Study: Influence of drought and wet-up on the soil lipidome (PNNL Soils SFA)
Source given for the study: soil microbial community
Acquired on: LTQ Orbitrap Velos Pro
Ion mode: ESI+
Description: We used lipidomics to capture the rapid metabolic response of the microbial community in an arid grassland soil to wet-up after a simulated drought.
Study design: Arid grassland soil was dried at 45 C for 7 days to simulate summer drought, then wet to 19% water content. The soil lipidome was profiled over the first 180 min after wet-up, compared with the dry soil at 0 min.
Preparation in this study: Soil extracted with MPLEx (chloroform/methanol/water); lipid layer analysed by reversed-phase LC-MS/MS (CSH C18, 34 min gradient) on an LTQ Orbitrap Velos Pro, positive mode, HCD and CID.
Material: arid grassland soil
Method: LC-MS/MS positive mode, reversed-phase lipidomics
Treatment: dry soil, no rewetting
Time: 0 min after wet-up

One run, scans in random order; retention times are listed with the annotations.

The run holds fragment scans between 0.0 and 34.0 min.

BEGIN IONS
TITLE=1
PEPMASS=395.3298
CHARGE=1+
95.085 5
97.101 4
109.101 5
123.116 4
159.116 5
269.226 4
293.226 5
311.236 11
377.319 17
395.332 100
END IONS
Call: Composition C28H43O+; not identified further. Likely class: Steroids and steroid derivatives. Observed at 978 s.
Fragment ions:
95.085 C7H11+
97.101 C7H13+
109.101 C8H13+
123.116 C9H15+
159.116 C12H15+
269.226 C20H29+ loss of C8H14O
293.226 C22H29+ loss of C6H14O
311.236 C22H31O+ loss of C6H12
377.319 C28H41+ loss of H2O
395.332 C28H43O+ precursor

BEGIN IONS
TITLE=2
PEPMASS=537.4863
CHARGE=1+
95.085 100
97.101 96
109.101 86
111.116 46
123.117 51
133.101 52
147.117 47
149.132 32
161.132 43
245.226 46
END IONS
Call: Best ion formula, uncertain: C34H65O4+. Observed at 1001 s.
Fragment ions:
95.085 C7H11+
97.101 C7H13+
109.101 C8H13+
111.116 C8H15+
123.117 C9H15+
133.101 C10H13+
147.117 C11H15+
149.132 C11H17+
161.132 C12H17+
245.226 C18H29+

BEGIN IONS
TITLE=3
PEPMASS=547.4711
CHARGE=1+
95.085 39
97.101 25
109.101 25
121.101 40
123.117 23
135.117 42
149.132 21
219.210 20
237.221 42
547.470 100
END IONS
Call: Likely formula C35H64O5 ([M+H-H2O]+, ion C35H63O4+). Likely class: Glycerolipids. Observed at 1058 s.
Fragment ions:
95.085 C7H11+
97.101 C7H13+
109.101 C8H13+
121.101 C9H13+
123.117 C9H15+
135.117 C10H15+
149.132 C11H17+
219.210 C16H27+
237.221 C16H29O+
547.470 C35H63O4+ precursor

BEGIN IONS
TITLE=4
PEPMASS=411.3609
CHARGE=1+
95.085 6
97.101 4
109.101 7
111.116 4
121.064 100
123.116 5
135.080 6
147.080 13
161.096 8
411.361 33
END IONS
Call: Composition C29H47O+; not identified further. Observed at 1083 s.
Fragment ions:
95.085 C7H11+
109.101 C8H13+
111.116 C8H15+
121.064 C8H9O+
123.116 C9H15+
135.080 C9H11O+
147.080 C10H11O+
161.096 C11H13O+
411.361 C29H47O+ precursor

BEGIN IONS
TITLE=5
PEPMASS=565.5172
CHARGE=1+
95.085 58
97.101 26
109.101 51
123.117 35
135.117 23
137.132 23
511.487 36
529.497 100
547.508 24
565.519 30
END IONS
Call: Composition C36H69O4+; not identified further. Observed at 1010 s.
Fragment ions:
95.085 C7H11+
97.101 C7H13+
109.101 C8H13+
123.117 C9H15+
135.117 C10H15+
137.132 C10H17+
511.487 C36H63O+ loss of 3 H2O
529.497 C36H65O2+ loss of 2 H2O
547.508 C36H67O3+ loss of H2O
565.519 C36H69O4+ precursor
